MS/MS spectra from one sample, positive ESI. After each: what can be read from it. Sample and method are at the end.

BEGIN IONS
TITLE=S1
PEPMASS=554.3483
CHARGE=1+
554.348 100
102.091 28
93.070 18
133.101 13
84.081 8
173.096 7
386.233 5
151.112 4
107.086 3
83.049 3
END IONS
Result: Ion C33H48NO6+, likely [M+H]+ of C33H47NO6; structure open. It comes off at 9.4 min.
Annotated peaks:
  m/z 83.049 C5H7O+
  m/z 84.081 C5H10N+
  m/z 93.070 C7H9+
  m/z 102.091 C5H12NO+
  m/z 107.086 C8H11+
  m/z 133.101 C10H13+
  m/z 151.112 C10H15O+
  m/z 173.096 C12H13O+
  m/z 386.233 C23H32NO4+ (loss of C10H16O2)
  m/z 554.348 C33H48NO6+ (precursor)

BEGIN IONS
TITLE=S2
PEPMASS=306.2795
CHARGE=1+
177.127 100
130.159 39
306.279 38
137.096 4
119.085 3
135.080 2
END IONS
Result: Ion C20H36NO+, likely [M+H]+ of C20H35NO; structure open. Class: Benzene and substituted derivatives. It comes off at 9.5 min.
Annotated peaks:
  m/z 130.159 C8H20N+ (loss of C12H16O)
  m/z 177.127 C12H17O+ (loss of C8H19N)
  m/z 306.279 C20H36NO+ (precursor)
Structure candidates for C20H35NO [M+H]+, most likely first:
  2-tert-butyl-6-[(dibutylamino)methyl]-4-methylphenol, CCCCN(CCCC)Cc1cc(C)cc(C(C)(C)C)c1O (0.34)
  2-tert-butyl-4-[(dibutylamino)methyl]-6-methylphenol, CCCCN(CCCC)Cc1cc(C)c(O)c(C(C)(C)C)c1 (0.04)
  none of these (0.62)

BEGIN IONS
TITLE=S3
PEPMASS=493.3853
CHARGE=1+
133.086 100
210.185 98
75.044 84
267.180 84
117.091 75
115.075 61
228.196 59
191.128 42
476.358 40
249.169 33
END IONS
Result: Best ion formula, uncertain: C25H53N2O7+. Another ion of the same compound would help confirm this. It comes off at 9.5 min.
Annotated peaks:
  m/z 75.044 C3H7O2+
  m/z 115.075 C6H11O2+
  m/z 117.091 C6H13O2+
  m/z 191.128 C9H19O4+
  m/z 210.185 C13H24NO+
  m/z 228.196 C13H26NO2+
  m/z 249.169 C12H25O5+
  m/z 267.180 C12H27O6+
  m/z 476.358 C25H50NO7+ (loss of NH3)

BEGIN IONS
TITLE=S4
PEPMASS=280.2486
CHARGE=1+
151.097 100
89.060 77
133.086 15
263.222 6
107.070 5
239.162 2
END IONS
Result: Ion C14H34NO4+, likely [M+NH4]+ of C14H30O4; structure open. Class: Organooxygen compounds. It comes off at 9.5 min.
Annotated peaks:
  m/z 107.070 C4H11O3+ (loss of C10H23NO)
  m/z 151.097 C6H15O4+ (loss of C8H19N)
  m/z 263.222 C14H31O4+ (loss of NH3)
Structure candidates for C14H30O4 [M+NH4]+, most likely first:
  2-[2-(2-octoxyethoxy)ethoxy]ethanol, CCCCCCCCOCCOCCOCCO (0.43)
  none of these (0.57)

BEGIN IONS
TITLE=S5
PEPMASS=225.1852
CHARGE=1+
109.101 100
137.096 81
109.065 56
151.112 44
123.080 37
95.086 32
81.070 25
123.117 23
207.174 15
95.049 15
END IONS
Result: Composition C14H25O2+; not identified further. It comes off at 9.5 min.
Annotated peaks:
  m/z 81.070 C6H9+ (loss of C8H16O2)
  m/z 95.049 C6H7O+ (loss of C8H18O)
  m/z 95.086 C7H11+ (loss of C7H14O2)
  m/z 109.065 C7H9O+ (loss of C7H16O)
  m/z 109.101 C8H13+ (loss of C6H12O2)
  m/z 123.080 C8H11O+ (loss of C6H14O)
  m/z 123.117 C9H15+ (loss of C5H10O2)
  m/z 137.096 C9H13O+ (loss of C5H12O)
  m/z 151.112 C10H15O+ (loss of C4H10O)
  m/z 207.174 C14H23O+ (loss of H2O)

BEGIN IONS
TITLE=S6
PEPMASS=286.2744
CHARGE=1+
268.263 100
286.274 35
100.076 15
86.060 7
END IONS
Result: Ion C17H36NO2+, likely [M+H]+ of C17H35NO2; structure open. It comes off at 9.6 min.
Annotated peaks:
  m/z 86.060 C4H8NO+
  m/z 100.076 C5H10NO+ (loss of C12H26O)
  m/z 268.263 C17H34NO+ (loss of H2O)
  m/z 286.274 C17H36NO2+ (precursor)

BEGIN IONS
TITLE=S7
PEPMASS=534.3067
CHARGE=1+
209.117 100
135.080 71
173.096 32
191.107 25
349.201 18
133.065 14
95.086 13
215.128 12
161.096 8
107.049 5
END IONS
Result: Ion C29H44NO8+, likely [M+NH4]+ of C29H40O8; structure open. Class: Benzene and substituted derivatives. It comes off at 9.6 min.
Annotated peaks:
  m/z 95.086 C7H11+
  m/z 107.049 C7H7O+
  m/z 133.065 C9H9O+
  m/z 135.080 C9H11O+
  m/z 161.096 C11H13O+
  m/z 173.096 C12H13O+
  m/z 191.107 C12H15O2+
  m/z 209.117 C12H17O3+
  m/z 215.128 C11H19O4+
  m/z 349.201 C20H29O5+ (loss of C9H15NO3)

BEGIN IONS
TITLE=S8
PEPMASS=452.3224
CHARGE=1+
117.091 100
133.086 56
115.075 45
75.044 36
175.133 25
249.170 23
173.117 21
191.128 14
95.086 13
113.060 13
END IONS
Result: Ion C22H46NO8+, likely [M+NH4]+ of C22H42O8; structure open. It comes off at 9.6 min.
Annotated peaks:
  m/z 75.044 C3H7O2+
  m/z 95.086 C7H11+
  m/z 113.060 C6H9O2+
  m/z 115.075 C6H11O2+
  m/z 117.091 C6H13O2+
  m/z 133.086 C6H13O3+
  m/z 173.117 C9H17O3+
  m/z 175.133 C9H19O3+
  m/z 191.128 C9H19O4+
  m/z 249.170 C12H25O5+

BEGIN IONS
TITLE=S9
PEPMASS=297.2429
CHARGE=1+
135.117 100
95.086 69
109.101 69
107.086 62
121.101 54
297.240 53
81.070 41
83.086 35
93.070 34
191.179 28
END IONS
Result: Level 3: C18H32O3 | [M+H]+ | FA 18:2;O or isomer. The places of the oxygens and of any double bond are not determined. Compound class: fatty acid. It comes off at 9.7 min.
Annotated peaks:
  m/z 81.070 C6H9+
  m/z 83.086 C6H11+
  m/z 93.070 C7H9+
  m/z 95.086 C7H11+
  m/z 107.086 C8H11+ (loss of C10H22O3)
  m/z 109.101 C8H13+ (loss of C10H20O3)
  m/z 121.101 C9H13+ (loss of C9H20O3)
  m/z 135.117 C10H15+ (loss of C8H18O3)
  m/z 297.240 C18H33O3+ (precursor)

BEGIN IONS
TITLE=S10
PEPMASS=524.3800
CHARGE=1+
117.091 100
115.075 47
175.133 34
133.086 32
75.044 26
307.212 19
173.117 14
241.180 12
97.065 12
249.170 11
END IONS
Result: Ion C26H54NO9+, likely [M+NH4]+ of C26H50O9; structure open. It comes off at 9.7 min.
Annotated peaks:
  m/z 75.044 C3H7O2+
  m/z 97.065 C6H9O+
  m/z 115.075 C6H11O2+
  m/z 117.091 C6H13O2+
  m/z 133.086 C6H13O3+
  m/z 173.117 C9H17O3+
  m/z 175.133 C9H19O3+
  m/z 241.180 C14H25O3+
  m/z 249.170 C12H25O5+
  m/z 307.212 C15H31O6+

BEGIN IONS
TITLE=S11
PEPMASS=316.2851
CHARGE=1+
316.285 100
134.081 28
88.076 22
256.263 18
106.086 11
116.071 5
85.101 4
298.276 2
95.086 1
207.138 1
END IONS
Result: Ion C18H38NO3+, likely [M+H]+ of C18H37NO3; structure open. It comes off at 9.7 min.
Annotated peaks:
  m/z 85.101 C6H13+
  m/z 88.076 C4H10NO+
  m/z 95.086 C7H11+
  m/z 106.086 C4H12NO2+
  m/z 116.071 C5H10NO2+
  m/z 134.081 C5H12NO3+ (loss of C13H26)
  m/z 256.263 C16H34NO+ (loss of C2H4O2)
  m/z 316.285 C18H38NO3+ (precursor)

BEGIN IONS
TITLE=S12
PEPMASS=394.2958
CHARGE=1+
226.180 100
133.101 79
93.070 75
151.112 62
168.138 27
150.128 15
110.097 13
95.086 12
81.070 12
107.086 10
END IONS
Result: Composition C23H40NO4+; not identified further. Class: Fatty Acyls. It comes off at 9.8 min.
Annotated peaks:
  m/z 81.070 C6H9+
  m/z 93.070 C7H9+
  m/z 95.086 C7H11+
  m/z 107.086 C8H11+
  m/z 110.097 C7H12N+
  m/z 133.101 C10H13+
  m/z 150.128 C10H16N+
  m/z 151.112 C10H15O+
  m/z 168.138 C10H18NO+
  m/z 226.180 C13H24NO2+ (loss of C10H16O2)

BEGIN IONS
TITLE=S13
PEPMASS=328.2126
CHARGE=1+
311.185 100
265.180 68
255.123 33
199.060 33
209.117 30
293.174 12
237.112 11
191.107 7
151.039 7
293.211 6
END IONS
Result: Ion C17H30NO5+, likely [M+NH4]+ of C17H26O5; structure open. It comes off at 9.8 min.
Annotated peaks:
  m/z 151.039 C8H7O3+ (loss of C9H23NO2)
  m/z 199.060 C9H11O5+ (loss of C8H19N)
  m/z 209.117 C12H17O3+ (loss of C5H13NO2)
  m/z 255.123 C13H19O5+ (loss of C4H11N)
  m/z 265.180 C16H25O3+ (loss of CH5NO2)
  m/z 293.174 C17H25O4+ (loss of H2O + NH3)
  m/z 311.185 C17H27O5+ (loss of NH3)

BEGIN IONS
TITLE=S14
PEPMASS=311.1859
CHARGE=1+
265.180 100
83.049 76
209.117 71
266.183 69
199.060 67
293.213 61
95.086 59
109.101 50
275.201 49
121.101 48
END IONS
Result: Composition C17H27O5+; not identified further. It comes off at 9.8 min.
Annotated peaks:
  m/z 83.049 C5H7O+
  m/z 95.086 C7H11+
  m/z 109.101 C8H13+
  m/z 121.101 C9H13+ (loss of C8H14O5)
  m/z 199.060 C9H11O5+ (loss of C8H16)
  m/z 209.117 C12H17O3+ (loss of C5H10O2)
  m/z 265.180 C16H25O3+ (loss of CH2O2)

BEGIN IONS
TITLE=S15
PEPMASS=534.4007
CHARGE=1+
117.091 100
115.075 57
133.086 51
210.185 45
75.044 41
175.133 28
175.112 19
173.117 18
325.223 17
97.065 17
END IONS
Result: Composition C28H56NO8+; not identified further. It comes off at 9.8 min.
Annotated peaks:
  m/z 75.044 C3H7O2+
  m/z 97.065 C6H9O+
  m/z 115.075 C6H11O2+
  m/z 117.091 C6H13O2+
  m/z 173.117 C9H17O3+
  m/z 175.112 C12H15O+
  m/z 175.133 C9H19O3+
  m/z 210.185 C13H24NO+
  m/z 325.223 C15H33O7+

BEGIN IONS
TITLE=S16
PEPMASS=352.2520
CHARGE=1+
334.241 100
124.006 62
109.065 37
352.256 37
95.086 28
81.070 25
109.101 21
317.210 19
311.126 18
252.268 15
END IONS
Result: Ion C17H38NO4S+, likely [M+H]+ of C17H37NO4S; structure open. It comes off at 9.8 min.
Annotated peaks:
  m/z 81.070 C6H9+
  m/z 95.086 C7H11+
  m/z 109.065 C7H9O+
  m/z 109.101 C8H13+
  m/z 124.006 C2H6NO3S+
  m/z 252.268 C17H34N+ (loss of H4O4S)
  m/z 334.241 C17H36NO3S+ (loss of H2O)

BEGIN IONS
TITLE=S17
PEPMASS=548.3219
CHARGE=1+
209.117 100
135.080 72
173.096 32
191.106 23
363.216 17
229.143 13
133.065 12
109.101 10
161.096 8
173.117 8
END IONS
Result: Ion C30H46NO8+, likely [M+NH4]+ of C30H42O8; structure open. Class: Benzene and substituted derivatives. It comes off at 9.8 min.
Annotated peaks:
  m/z 109.101 C8H13+
  m/z 133.065 C9H9O+
  m/z 135.080 C9H11O+
  m/z 161.096 C11H13O+
  m/z 173.096 C12H13O+
  m/z 173.117 C9H17O3+
  m/z 191.106 C12H15O2+
  m/z 209.117 C12H17O3+
  m/z 229.143 C12H21O4+
  m/z 363.216 C21H31O5+ (loss of C9H15NO3)

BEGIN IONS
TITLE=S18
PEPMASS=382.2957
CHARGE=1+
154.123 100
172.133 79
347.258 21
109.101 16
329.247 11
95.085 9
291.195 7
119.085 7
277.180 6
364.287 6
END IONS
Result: Composition C22H40NO4+; not identified further. It comes off at 9.9 min.
Annotated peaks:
  m/z 95.085 C7H11+
  m/z 109.101 C8H13+
  m/z 119.085 C9H11+
  m/z 154.123 C9H16NO+
  m/z 172.133 C9H18NO2+
  m/z 329.247 C22H33O2+ (loss of 2 H2O + NH3)
  m/z 347.258 C22H35O3+ (loss of H2O + NH3)

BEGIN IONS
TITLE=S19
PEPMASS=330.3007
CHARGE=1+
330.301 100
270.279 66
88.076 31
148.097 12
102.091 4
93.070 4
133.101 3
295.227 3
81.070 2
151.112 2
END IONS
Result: Composition C19H40NO3+; not identified further. It comes off at 9.9 min.
Annotated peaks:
  m/z 88.076 C4H10NO+
  m/z 93.070 C7H9+
  m/z 102.091 C5H12NO+
  m/z 133.101 C10H13+ (loss of C9H27NO3)
  m/z 148.097 C6H14NO3+ (loss of C13H26)
  m/z 270.279 C17H36NO+ (loss of C2H4O2)
  m/z 330.301 C19H40NO3+ (precursor)

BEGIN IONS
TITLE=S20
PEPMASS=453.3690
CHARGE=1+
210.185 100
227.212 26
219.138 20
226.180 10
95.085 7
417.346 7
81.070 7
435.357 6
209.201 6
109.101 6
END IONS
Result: Best ion formula, uncertain: C26H49N2O4+. It comes off at 9.9 min.
Annotated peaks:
  m/z 81.070 C6H9+
  m/z 95.085 C7H11+
  m/z 109.101 C8H13+
  m/z 209.201 C13H25N2+
  m/z 210.185 C13H24NO+
  m/z 219.138 C14H19O2+
  m/z 226.180 C13H24NO2+
  m/z 227.212 C13H27N2O+
  m/z 417.346 C26H45N2O2+ (loss of 2 H2O)
  m/z 435.357 C26H47N2O3+ (loss of H2O)

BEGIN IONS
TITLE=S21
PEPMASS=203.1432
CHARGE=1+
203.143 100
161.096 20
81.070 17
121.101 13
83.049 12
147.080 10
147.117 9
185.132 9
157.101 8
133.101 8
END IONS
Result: Composition C14H19O+; not identified further. It comes off at 9.9 min.
Annotated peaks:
  m/z 81.070 C6H9+ (loss of C8H10O)
  m/z 83.049 C5H7O+ (loss of C9H12)
  m/z 121.101 C9H13+ (loss of C5H6O)
  m/z 133.101 C10H13+ (loss of C4H6O)
  m/z 147.080 C10H11O+ (loss of C4H8)
  m/z 147.117 C11H15+ (loss of C3H4O)
  m/z 157.101 C12H13+ (loss of C2H6O)
  m/z 161.096 C11H13O+ (loss of C3H6)
  m/z 185.132 C14H17+ (loss of H2O)
  m/z 203.143 C14H19O+ (precursor)

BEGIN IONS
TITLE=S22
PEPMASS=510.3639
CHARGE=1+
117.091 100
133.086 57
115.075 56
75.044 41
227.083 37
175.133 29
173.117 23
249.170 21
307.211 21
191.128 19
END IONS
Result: Ion C25H52NO9+, likely [M+NH4]+ of C25H48O9; structure open. It comes off at 10.0 min.
Annotated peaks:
  m/z 75.044 C3H7O2+
  m/z 115.075 C6H11O2+
  m/z 117.091 C6H13O2+
  m/z 133.086 C6H13O3+
  m/z 173.117 C9H17O3+
  m/z 175.133 C9H19O3+
  m/z 191.128 C9H19O4+
  m/z 249.170 C12H25O5+
  m/z 307.211 C15H31O6+

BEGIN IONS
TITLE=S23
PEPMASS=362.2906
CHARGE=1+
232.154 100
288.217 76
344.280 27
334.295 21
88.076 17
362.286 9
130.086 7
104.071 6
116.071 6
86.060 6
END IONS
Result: Ion C19H40NO5+, likely [M+H]+ of C19H39NO5; structure open. It comes off at 10.0 min.
Annotated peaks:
  m/z 86.060 C4H8NO+
  m/z 88.076 C4H10NO+
  m/z 104.071 C4H10NO2+
  m/z 116.071 C5H10NO2+
  m/z 130.086 C6H12NO2+
  m/z 232.154 C11H22NO4+ (loss of C8H18O)
  m/z 288.217 C15H30NO4+ (loss of C4H10O)
  m/z 334.295 C18H40NO4+ (loss of CO)
  m/z 344.280 C19H38NO4+ (loss of H2O)

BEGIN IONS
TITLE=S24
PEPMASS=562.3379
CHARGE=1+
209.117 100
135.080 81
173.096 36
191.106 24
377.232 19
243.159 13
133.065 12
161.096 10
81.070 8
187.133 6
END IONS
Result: Ion C31H48NO8+, likely [M+NH4]+ of C31H44O8; structure open. Class: Benzene and substituted derivatives. It comes off at 10.0 min.
Annotated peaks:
  m/z 81.070 C6H9+
  m/z 133.065 C9H9O+
  m/z 135.080 C9H11O+
  m/z 161.096 C11H13O+
  m/z 173.096 C12H13O+
  m/z 187.133 C10H19O3+
  m/z 191.106 C12H15O2+
  m/z 209.117 C12H17O3+
  m/z 243.159 C13H23O4+
  m/z 377.232 C22H33O5+ (loss of C9H15NO3)

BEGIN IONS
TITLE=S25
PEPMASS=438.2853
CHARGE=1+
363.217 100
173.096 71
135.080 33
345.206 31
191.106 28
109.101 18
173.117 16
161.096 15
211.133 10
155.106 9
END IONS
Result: Composition C24H40NO6+; not identified further. It comes off at 10.0 min.
Annotated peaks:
  m/z 109.101 C8H13+
  m/z 135.080 C9H11O+
  m/z 155.106 C9H15O2+
  m/z 161.096 C11H13O+
  m/z 173.096 C12H13O+
  m/z 173.117 C9H17O3+
  m/z 191.106 C12H15O2+
  m/z 211.133 C12H19O3+
  m/z 345.206 C21H29O4+ (loss of C3H11NO2)
  m/z 363.217 C21H31O5+ (loss of C3H9NO)

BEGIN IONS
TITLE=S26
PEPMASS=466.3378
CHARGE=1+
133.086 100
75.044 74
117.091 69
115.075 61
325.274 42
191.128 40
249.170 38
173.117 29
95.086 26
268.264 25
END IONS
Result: Best ion formula, uncertain: C23H48NO8+. It comes off at 10.0 min.
Annotated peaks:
  m/z 75.044 C3H7O2+
  m/z 95.086 C7H11+
  m/z 115.075 C6H11O2+
  m/z 117.091 C6H13O2+
  m/z 133.086 C6H13O3+
  m/z 173.117 C9H17O3+
  m/z 191.128 C9H19O4+
  m/z 249.170 C12H25O5+
  m/z 268.264 C17H34NO+ (loss of C6H14O7)
  m/z 325.274 C20H37O3+ (loss of C3H11NO5)

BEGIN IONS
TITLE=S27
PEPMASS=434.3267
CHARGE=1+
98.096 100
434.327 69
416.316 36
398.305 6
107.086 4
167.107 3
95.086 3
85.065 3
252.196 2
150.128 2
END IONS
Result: Composition C26H44NO4+; not identified further. Class: Steroids and steroid derivatives. It comes off at 10.0 min.
Annotated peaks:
  m/z 98.096 C6H12N+
  m/z 398.305 C26H40NO2+ (loss of 2 H2O)
  m/z 416.316 C26H42NO3+ (loss of H2O)
  m/z 434.327 C26H44NO4+ (precursor)

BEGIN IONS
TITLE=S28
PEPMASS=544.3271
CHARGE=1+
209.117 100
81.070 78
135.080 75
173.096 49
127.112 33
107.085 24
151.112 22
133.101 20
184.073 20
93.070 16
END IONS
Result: Ion C31H46NO7+, likely [M+NH4]+ of C31H42O7; structure open. It comes off at 10.0 min.
Annotated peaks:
  m/z 81.070 C6H9+
  m/z 93.070 C7H9+
  m/z 107.085 C8H11+
  m/z 127.112 C8H15O+
  m/z 133.101 C10H13+
  m/z 135.080 C9H11O+
  m/z 151.112 C10H15O+
  m/z 173.096 C12H13O+
  m/z 184.073 C9H12O4+•
  m/z 209.117 C12H17O3+

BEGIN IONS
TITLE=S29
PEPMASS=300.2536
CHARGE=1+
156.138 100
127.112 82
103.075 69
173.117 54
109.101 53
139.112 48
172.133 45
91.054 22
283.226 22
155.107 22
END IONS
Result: Composition C17H34NO3+; not identified further. It comes off at 10.0 min.
Annotated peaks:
  m/z 91.054 C7H7+
  m/z 103.075 C5H11O2+ (loss of C12H23NO)
  m/z 109.101 C8H13+ (loss of C9H21NO3)
  m/z 127.112 C8H15O+ (loss of C9H19NO2)
  m/z 139.112 C9H15O+ (loss of C8H19NO2)
  m/z 155.107 C9H15O2+ (loss of C8H19NO)
  m/z 156.138 C9H18NO+ (loss of C8H16O2)
  m/z 172.133 C9H18NO2+ (loss of C8H16O)
  m/z 173.117 C9H17O3+ (loss of C8H17N)
  m/z 283.226 C17H31O3+ (loss of NH3)

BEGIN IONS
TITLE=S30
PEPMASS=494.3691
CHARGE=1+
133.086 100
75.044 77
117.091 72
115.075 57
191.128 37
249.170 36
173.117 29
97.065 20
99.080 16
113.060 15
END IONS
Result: Ion C25H52NO8+, likely [M+NH4]+ of C25H48O8; structure open. It comes off at 10.1 min.
Annotated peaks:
  m/z 75.044 C3H7O2+
  m/z 97.065 C6H9O+
  m/z 99.080 C6H11O+
  m/z 113.060 C6H9O2+
  m/z 115.075 C6H11O2+
  m/z 117.091 C6H13O2+
  m/z 133.086 C6H13O3+
  m/z 173.117 C9H17O3+
  m/z 191.128 C9H19O4+
  m/z 249.170 C12H25O5+

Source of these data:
Source given for the study: environmental samples
Mass spectrometer: Q Exactive
Preparation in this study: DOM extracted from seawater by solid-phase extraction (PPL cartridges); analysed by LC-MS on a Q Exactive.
Setting: coral reef
Method: Q Exactive LC-MS
Material: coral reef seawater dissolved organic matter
Extract: solid-phase extraction (PPL)
Study: DOM - Curacao Coral Reef
